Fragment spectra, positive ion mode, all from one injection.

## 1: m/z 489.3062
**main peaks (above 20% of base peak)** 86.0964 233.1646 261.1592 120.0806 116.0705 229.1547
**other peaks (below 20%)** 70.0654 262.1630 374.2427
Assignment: Likely formula C26H40N4O5 ([M+H]+, ion C26H41N4O5+). (p = 1.00). Observed at 3.5 min.
Structure candidates for C26H40N4O5 [M+H]+, most likely first: 9% CCC(C)C(N)C(=O)NC(Cc1ccccc1)C(=O)NC(C(=O)N1CCCC1C(=O)O)C(C)CC (in silico); 3% CCC(C)C(N)C(=O)NC(Cc1ccccc1)C(=O)NC(CC(C)C)C(=O)N1CCCC1C(=O)O (in silico); 3% CCC(C)C(NC(=O)C(Cc1ccccc1)NC(=O)C(N)CC(C)C)C(=O)N1CCCC1C(=O)O (in silico); 85% other
Peak assignments: 374.2427 C21H32N3O3+; 261.1592 C15H21N2O2+; 233.1646 C14H21N2O+; 229.1547 C11H21N2O3+; 120.0806 C8H10N+; 116.0705 C5H10NO2+; 86.0964 C5H12N+; 70.0654 C4H8N+

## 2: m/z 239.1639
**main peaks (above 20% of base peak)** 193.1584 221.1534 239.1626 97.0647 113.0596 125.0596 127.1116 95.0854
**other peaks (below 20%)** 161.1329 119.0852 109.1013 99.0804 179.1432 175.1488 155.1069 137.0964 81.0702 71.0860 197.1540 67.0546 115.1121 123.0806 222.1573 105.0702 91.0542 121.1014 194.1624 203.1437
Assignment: Ion formula C14H23O3+; adduct and structure open. (p = 1.00). Observed at 3.7 min.
Structure candidates for C14H22O3 [M+H]+, most likely first: 7% 3,4-Dimethyl-5-pentyl-2-furanpropanoic acid, CCCCCc1oc(CCC(=O)O)c(C)c1C; 93% other
Peak assignments: 239.1626 C14H23O3+ precursor; 221.1534 C14H21O2+ (H2O lost); 203.1437 C14H19O+ (2 H2O lost); 197.1540 C12H21O2+ (C2H2O lost); 193.1584 C13H21O+ (CH2O2 lost); 179.1432 C12H19O+ (C2H4O2 lost); 175.1488 C13H19+ (CH2O2 + H2O lost); 161.1329 C12H17+ (C2H6O3 lost); 155.1069 C9H15O2+ (C5H8O lost); 137.0964 C9H13O+; 127.1116 C8H15O+; 125.0596 C7H9O2+; 123.0806 C8H11O+; 121.1014 C9H13+; 119.0852 C9H11+; 115.1121 C7H15O+; 113.0596 C6H9O2+; 109.1013 C8H13+; 105.0702 C8H9+; 99.0804 C6H11O+; 97.0647 C6H9O+; 95.0854 C7H11+; 91.0542 C7H7+; 81.0702 C6H9+; 71.0860 C5H11+; 67.0546 C5H7+

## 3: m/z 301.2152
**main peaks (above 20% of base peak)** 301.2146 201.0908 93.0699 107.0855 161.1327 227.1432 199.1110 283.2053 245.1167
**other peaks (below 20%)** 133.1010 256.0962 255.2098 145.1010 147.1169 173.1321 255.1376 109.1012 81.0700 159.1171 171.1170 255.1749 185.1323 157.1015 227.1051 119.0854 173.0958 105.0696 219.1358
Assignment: The ion is best explained as C20H29O2+. Observed at 3.8 min.
Peak assignments: 301.2146 C20H29O2+ precursor; 283.2053 C20H27O+ (H2O lost); 255.2098 C19H27+ (CH2O2 lost); 255.1749 C18H23O+ (C2H6O lost); 227.1432 C16H19O+ (C4H10O lost); 201.0908 C13H13O2+; 199.1110 C14H15O+; 185.1323 C14H17+; 173.1321 C13H17+; 173.0958 C12H13O+; 171.1170 C13H15+; 161.1327 C12H17+; 159.1171 C12H15+; 157.1015 C12H13+; 147.1169 C11H15+; 145.1010 C11H13+; 133.1010 C10H13+; 119.0854 C9H11+; 109.1012 C8H13+; 107.0855 C8H11+; 105.0696 C8H9+; 93.0699 C7H9+; 81.0700 C6H9+

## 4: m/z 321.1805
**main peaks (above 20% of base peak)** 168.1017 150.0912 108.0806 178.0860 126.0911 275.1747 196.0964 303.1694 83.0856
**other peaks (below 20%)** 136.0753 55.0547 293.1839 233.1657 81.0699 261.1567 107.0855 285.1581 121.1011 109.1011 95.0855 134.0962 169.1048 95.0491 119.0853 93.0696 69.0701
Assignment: Likely formula C17H24N2O4 ([M+H]+, ion C17H25N2O4+). (p = 0.92). Observed at 3.7 min.
Peak assignments: 303.1694 C17H23N2O3+ (H2O lost); 285.1581 C17H21N2O2+ (2 H2O lost); 275.1747 C16H23N2O2+ (CH2O2 lost); 196.0964 C10H14NO3+; 178.0860 C10H12NO2+; 168.1017 C9H14NO2+; 150.0912 C9H12NO+; 136.0753 C8H10NO+; 126.0911 C7H12NO+; 121.1011 C9H13+; 109.1011 C8H13+; 108.0806 C7H10N+; 107.0855 C8H11+; 83.0856 C6H11+; 81.0699 C6H9+; 55.0547 C4H7+

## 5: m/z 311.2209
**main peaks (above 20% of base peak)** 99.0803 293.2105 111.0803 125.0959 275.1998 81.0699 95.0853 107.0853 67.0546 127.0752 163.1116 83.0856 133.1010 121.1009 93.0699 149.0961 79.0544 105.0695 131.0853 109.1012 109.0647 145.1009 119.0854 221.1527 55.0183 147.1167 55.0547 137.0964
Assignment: Ion formula C18H31O4+; adduct and structure open. (p = 1.00). Observed at 3.6 min.
Peak assignments: 293.2105 C18H29O3+ (H2O lost); 275.1998 C18H27O2+ (2 H2O lost); 221.1527 C14H21O2+ (C4H10O2 lost); 163.1116 C11H15O+; 149.0961 C10H13O+; 147.1167 C11H15+; 145.1009 C11H13+; 137.0964 C9H13O+; 133.1010 C10H13+; 131.0853 C10H11+; 127.0752 C7H11O2+; 125.0959 C8H13O+; 121.1009 C9H13+; 119.0854 C9H11+; 111.0803 C7H11O+; 109.1012 C8H13+; 109.0647 C7H9O+; 107.0853 C8H11+; 105.0695 C8H9+; 99.0803 C6H11O+; 95.0853 C7H11+; 93.0699 C7H9+; 83.0856 C6H11+; 81.0699 C6H9+; 79.0544 C6H7+; 67.0546 C5H7+; 55.0547 C4H7+; 55.0183 C3H3O+

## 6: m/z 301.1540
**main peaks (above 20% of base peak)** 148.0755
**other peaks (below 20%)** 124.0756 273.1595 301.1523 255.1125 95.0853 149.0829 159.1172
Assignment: Ion formula C17H21N2O3+; adduct and structure open. (p = 1.00). Observed at 3.6 min.
Peak assignments: 301.1523 C17H21N2O3+ precursor; 273.1595 C16H21N2O2+ (CO lost); 255.1125 C15H15N2O2+ (C2H6O lost); 148.0755 C9H10NO+; 124.0756 C7H10NO+; 95.0853 C7H11+

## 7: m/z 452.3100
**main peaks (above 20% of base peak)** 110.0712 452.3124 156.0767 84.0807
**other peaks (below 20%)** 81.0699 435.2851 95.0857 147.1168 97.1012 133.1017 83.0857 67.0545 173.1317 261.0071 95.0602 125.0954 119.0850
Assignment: Formula only (level 4): ion C24H42N3O5+; adduct uncertain. Observed at 3.9 min.
Peak assignments: 452.3124 C24H42N3O5+ precursor; 435.2851 C24H39N2O5+ (NH3 lost); 156.0767 C6H10N3O2+; 147.1168 C11H15+; 133.1017 C10H13+; 110.0712 C5H8N3+; 97.1012 C7H13+; 95.0857 C7H11+; 84.0807 C5H10N+; 81.0699 C6H9+

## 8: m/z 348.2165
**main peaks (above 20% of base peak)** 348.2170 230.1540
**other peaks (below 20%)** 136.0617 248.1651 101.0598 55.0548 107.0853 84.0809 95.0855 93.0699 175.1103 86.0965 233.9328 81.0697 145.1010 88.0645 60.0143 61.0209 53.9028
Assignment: Ion formula C20H30NO4+; adduct and structure open. (p = 0.97). Observed at 3.5 min.
Peak assignments: 348.2170 C20H30NO4+ precursor; 248.1651 C15H22NO2+; 230.1540 C15H20NO+; 145.1010 C11H13+; 107.0853 C8H11+; 101.0598 C5H9O2+; 95.0855 C7H11+; 93.0699 C7H9+; 86.0965 C5H12N+; 84.0809 C5H10N+; 81.0697 C6H9+; 55.0548 C4H7+

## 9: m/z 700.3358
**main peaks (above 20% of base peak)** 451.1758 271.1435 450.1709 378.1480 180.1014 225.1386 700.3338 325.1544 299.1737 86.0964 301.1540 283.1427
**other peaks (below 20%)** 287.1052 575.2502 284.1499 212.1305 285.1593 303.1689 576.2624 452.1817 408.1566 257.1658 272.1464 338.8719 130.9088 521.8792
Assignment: Unknown. Observed at 3.7 min.

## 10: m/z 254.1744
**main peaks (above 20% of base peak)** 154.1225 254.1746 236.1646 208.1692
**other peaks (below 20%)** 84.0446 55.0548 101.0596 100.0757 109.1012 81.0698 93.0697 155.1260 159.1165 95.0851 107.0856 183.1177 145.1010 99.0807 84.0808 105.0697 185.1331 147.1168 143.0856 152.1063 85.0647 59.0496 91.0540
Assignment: Likely formula C14H23NO3 ([M+H]+, ion C14H24NO3+). (p = 0.81). Observed at 3.8 min.
Peak assignments: 254.1746 C14H24NO3+ precursor; 236.1646 C14H22NO2+ (H2O lost); 208.1692 C13H22NO+ (CH2O2 lost); 159.1165 C12H15+ (C2H9NO3 lost); 154.1225 C9H16NO+; 109.1012 C8H13+; 101.0596 C5H9O2+; 100.0757 C5H10NO+; 95.0851 C7H11+; 93.0697 C7H9+; 84.0446 C4H6NO+; 81.0698 C6H9+; 55.0548 C4H7+

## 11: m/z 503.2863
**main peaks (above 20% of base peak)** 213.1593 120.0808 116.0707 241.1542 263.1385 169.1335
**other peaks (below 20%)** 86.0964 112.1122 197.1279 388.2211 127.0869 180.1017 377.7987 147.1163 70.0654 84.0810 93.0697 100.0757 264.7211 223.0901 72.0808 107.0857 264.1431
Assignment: Likely formula C26H38N4O6 ([M+H]+, ion C26H39N4O6+). (p = 0.95). Observed at 3.7 min.
Peak assignments: 388.2211 C21H30N3O4+; 263.1385 C14H19N2O3+; 241.1542 C12H21N2O3+; 213.1593 C11H21N2O2+; 197.1279 C10H17N2O2+; 180.1017 C10H14NO2+; 169.1335 C9H17N2O+; 147.1163 C11H15+; 127.0869 C6H11N2O+; 120.0808 C8H10N+; 116.0707 C5H10NO2+; 112.1122 C7H14N+; 86.0964 C5H12N+; 84.0810 C5H10N+; 70.0654 C4H8N+

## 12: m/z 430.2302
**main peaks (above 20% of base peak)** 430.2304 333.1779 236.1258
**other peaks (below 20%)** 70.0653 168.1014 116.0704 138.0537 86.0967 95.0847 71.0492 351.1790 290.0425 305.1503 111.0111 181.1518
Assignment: Likely formula C21H33N3O5 ([M+Na]+, ion C21H33N3NaO5+). (p = 0.95). Observed at 3.5 min.
Peak assignments: 430.2304 C21H33N3NaO5+ precursor; 333.1779 C16H26N2NaO4+ (C5H7NO lost); 236.1258 C11H19NNaO3+; 168.1014 C9H14NO2+; 116.0704 C5H10NO2+; 95.0847 C7H11+; 86.0967 C5H12N+; 71.0492 C4H7O+; 70.0653 C4H8N+

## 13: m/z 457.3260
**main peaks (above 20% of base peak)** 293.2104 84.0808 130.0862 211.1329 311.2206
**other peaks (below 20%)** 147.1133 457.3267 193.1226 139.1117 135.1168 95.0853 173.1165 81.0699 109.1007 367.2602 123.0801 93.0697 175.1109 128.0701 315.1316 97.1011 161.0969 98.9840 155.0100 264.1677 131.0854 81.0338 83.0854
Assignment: Ion formula C24H45N2O6+; adduct and structure open. (p = 0.95). Observed at 3.6 min.
Peak assignments: 457.3267 C24H45N2O6+ precursor; 367.2602 C20H35N2O4+ (C4H10O2 lost); 311.2206 C18H31O4+; 293.2104 C18H29O3+; 211.1329 C12H19O3+; 193.1226 C12H17O2+; 175.1109 C12H15O+; 173.1165 C9H17O3+; 147.1133 C6H15N2O2+; 139.1117 C9H15O+; 135.1168 C10H15+; 131.0854 C10H11+; 130.0862 C6H12NO2+; 128.0701 C6H10NO2+; 123.0801 C8H11O+; 109.1007 C8H13+; 97.1011 C7H13+; 95.0853 C7H11+; 93.0697 C7H9+; 84.0808 C5H10N+; 83.0854 C6H11+; 81.0699 C6H9+; 81.0338 C5H5O+

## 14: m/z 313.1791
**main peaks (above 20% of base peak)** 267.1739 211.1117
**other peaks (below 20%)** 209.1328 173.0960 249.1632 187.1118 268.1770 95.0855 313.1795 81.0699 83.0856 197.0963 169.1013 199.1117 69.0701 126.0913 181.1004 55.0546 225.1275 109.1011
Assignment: Ion formula C20H25O3+; adduct and structure open. (p = 1.00). Observed at 3.8 min.
Peak assignments: 313.1795 C20H25O3+ precursor; 267.1739 C19H23O+ (CH2O2 lost); 249.1632 C19H21+ (CH2O2 + H2O lost); 211.1117 C15H15O+; 209.1328 C16H17+; 199.1117 C14H15O+; 197.0963 C14H13O+; 187.1118 C13H15O+; 173.0960 C12H13O+; 169.1013 C13H13+; 95.0855 C7H11+; 83.0856 C6H11+; 81.0699 C6H9+

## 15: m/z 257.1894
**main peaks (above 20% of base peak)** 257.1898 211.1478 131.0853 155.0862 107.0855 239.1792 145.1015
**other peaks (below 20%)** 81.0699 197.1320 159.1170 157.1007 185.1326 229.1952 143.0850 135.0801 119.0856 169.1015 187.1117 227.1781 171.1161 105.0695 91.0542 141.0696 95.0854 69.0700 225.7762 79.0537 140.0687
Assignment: Ion formula C18H25O+; adduct and structure open. (p = 1.00). Observed at 3.9 min.
Peak assignments: 257.1898 C18H25O+ precursor; 239.1792 C18H23+ (H2O lost); 229.1952 C17H25+ (CO lost); 227.1781 C17H23+ (CH2O lost); 211.1478 C16H19+ (C2H6O lost); 197.1320 C15H17+ (C3H8O lost); 187.1117 C13H15O+ (C5H10 lost); 185.1326 C14H17+ (C4H8O lost); 171.1161 C13H15+ (C5H10O lost); 169.1015 C13H13+ (C5H12O lost); 159.1170 C12H15+ (C6H10O lost); 157.1007 C12H13+; 155.0862 C12H11+; 145.1015 C11H13+; 143.0850 C11H11+; 141.0696 C11H9+; 135.0801 C9H11O+; 131.0853 C10H11+; 119.0856 C9H11+; 107.0855 C8H11+; 105.0695 C8H9+; 95.0854 C7H11+; 91.0542 C7H7+; 81.0699 C6H9+; 79.0537 C6H7+; 69.0700 C5H9+

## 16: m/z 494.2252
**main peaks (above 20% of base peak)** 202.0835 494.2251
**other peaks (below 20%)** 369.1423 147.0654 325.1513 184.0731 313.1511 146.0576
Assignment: No confident match or formula. Observed at 3.8 min.

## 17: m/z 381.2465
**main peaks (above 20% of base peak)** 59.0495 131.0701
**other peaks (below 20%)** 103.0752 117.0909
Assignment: Likely formula C18H36O8 ([M+H]+, ion C18H37O8+). (p = 0.96). Observed at 3.9 min.
Structure candidates for C18H36O8 [M+H]+, most likely first: 18% CC(O)COC(C)COC(C)COC(C)COC(C)COC(C)C(=O)O (in silico); 5% CC(O)COC(C)COC(C)COC(C)C(=O)OC(C)COC(C)CO; 3% CC(O)COC(C)COC(C)COC(C)COC(C)COCCC(=O)O; 74% other
Peak assignments: 131.0701 C6H11O3+; 117.0909 C6H13O2+; 103.0752 C5H11O2+; 59.0495 C3H7O+

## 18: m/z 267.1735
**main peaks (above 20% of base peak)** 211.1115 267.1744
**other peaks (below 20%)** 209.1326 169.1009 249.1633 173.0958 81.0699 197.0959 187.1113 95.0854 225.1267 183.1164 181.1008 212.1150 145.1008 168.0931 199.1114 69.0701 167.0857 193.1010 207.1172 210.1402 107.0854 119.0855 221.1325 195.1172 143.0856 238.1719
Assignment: Ion formula C19H23O+; adduct and structure open. (p = 0.99). Observed at 3.8 min.
Peak assignments: 267.1744 C19H23O+ precursor; 249.1633 C19H21+ (H2O lost); 225.1267 C16H17O+ (C3H6 lost); 221.1325 C17H17+ (C2H6O lost); 211.1115 C15H15O+ (C4H8 lost); 209.1326 C16H17+ (C3H6O lost); 207.1172 C16H15+ (C3H8O lost); 199.1114 C14H15O+ (C5H8 lost); 197.0959 C14H13O+ (C5H10 lost); 193.1010 C15H13+ (C4H10O lost); 187.1113 C13H15O+ (C6H8 lost); 183.1164 C14H15+ (C5H8O lost); 181.1008 C14H13+ (C5H10O lost); 173.0958 C12H13O+ (C7H10 lost); 169.1009 C13H13+ (C6H10O lost); 167.0857 C13H11+; 145.1008 C11H13+; 119.0855 C9H11+; 107.0854 C8H11+; 95.0854 C7H11+; 81.0699 C6H9+; 69.0701 C5H9+

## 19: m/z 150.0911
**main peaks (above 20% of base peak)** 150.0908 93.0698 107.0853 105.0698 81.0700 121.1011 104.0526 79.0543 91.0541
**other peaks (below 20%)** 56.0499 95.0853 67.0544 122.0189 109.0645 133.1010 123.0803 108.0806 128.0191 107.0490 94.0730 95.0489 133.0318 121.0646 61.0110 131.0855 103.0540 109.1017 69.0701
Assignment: Ion formula C9H12NO+; adduct and structure open. (p = 0.99). Observed at 3.7 min.
Peak assignments: 150.0908 C9H12NO+ precursor; 123.0803 C8H11O+ (HCN lost); 121.0646 C8H9O+ (CH3N lost); 109.0645 C7H9O+ (C2H3N lost); 108.0806 C7H10N+ (C2H2O lost); 107.0853 C8H11+ (HNCO lost); 107.0490 C7H7O+ (C2H5N lost); 105.0698 C8H9+ (CH3NO lost); 103.0540 C8H7+ (CH5NO lost); 95.0853 C7H11+ (C2HNO lost); 95.0489 C6H7O+ (C3H5N lost); 93.0698 C7H9+ (C2H3NO lost); 91.0541 C7H7+ (C2H5NO lost); 81.0700 C6H9+ (C3H3NO lost); 79.0543 C6H7+ (C3H5NO lost); 69.0701 C5H9+ (C4H3NO lost); 67.0544 C5H7+ (C4H5NO lost); 56.0499 C3H6N+ (C6H6O lost)

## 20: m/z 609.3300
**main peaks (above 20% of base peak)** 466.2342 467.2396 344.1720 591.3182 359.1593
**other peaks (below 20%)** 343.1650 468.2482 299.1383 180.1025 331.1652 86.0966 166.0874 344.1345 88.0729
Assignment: Likely formula C33H44N4O7 ([M+H]+, ion C33H45N4O7+). (p = 0.99). Observed at 3.6 min.
Peak assignments: 591.3182 C33H43N4O6+ (H2O lost); 468.2482 C26H34N3O5+; 466.2342 C26H32N3O5+; 359.1593 C19H23N2O5+; 344.1720 C19H24N2O4+•; 343.1650 C19H23N2O4+; 331.1652 C18H23N2O4+; 299.1383 C17H19N2O3+; 180.1025 C10H14NO2+; 86.0966 C5H12N+

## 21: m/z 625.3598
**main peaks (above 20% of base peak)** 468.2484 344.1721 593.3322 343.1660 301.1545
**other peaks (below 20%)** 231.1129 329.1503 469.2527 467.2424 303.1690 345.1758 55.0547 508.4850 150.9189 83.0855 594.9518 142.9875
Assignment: Likely formula C34H48N4O7 ([M+H]+, ion C34H49N4O7+). (p = 0.97). Observed at 3.9 min.
Peak assignments: 593.3322 C33H45N4O6+ (CH4O lost); 468.2484 C26H34N3O5+; 467.2424 C28H35O6+; 344.1721 C19H24N2O4+•; 343.1660 C19H23N2O4+; 329.1503 C18H21N2O4+; 303.1690 C17H23N2O3+; 301.1545 C17H21N2O3+; 231.1129 C13H15N2O2+; 83.0855 C6H11+; 55.0547 C4H7+

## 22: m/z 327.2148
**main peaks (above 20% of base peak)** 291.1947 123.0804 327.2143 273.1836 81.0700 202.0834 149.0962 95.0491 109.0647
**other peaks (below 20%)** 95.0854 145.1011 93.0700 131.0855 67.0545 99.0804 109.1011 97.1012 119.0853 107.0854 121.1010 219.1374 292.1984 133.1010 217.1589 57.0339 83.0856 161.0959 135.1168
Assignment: Likely formula C18H30O5 ([M+H]+, ion C18H31O5+). (p = 0.78). Observed at 3.7 min.
Peak assignments: 327.2143 C18H31O5+ precursor; 291.1947 C18H27O3+ (2 H2O lost); 273.1836 C18H25O2+ (3 H2O lost); 217.1589 C15H21O+; 161.0959 C11H13O+; 149.0962 C10H13O+; 145.1011 C11H13+; 135.1168 C10H15+; 133.1010 C10H13+; 131.0855 C10H11+; 123.0804 C8H11O+; 121.1010 C9H13+; 119.0853 C9H11+; 109.1011 C8H13+; 109.0647 C7H9O+; 107.0854 C8H11+; 99.0804 C6H11O+; 97.1012 C7H13+; 95.0854 C7H11+; 95.0491 C6H7O+; 93.0700 C7H9+; 83.0856 C6H11+; 81.0700 C6H9+; 67.0545 C5H7+; 57.0339 C3H5O+

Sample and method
Species: Mus musculus
MS platform: Q Exactive
Material: stool
Treatment: BBS (control)
Strain: C57BL/6N
Time: surgery
Sleep: sleep deprivation
Extract: methanol-water (1:1)
Method: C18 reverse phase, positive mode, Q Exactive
Latitude and longitude as deposited: 42.06 N, 87.67 W
Title: ONR Primary - Stool
Accession: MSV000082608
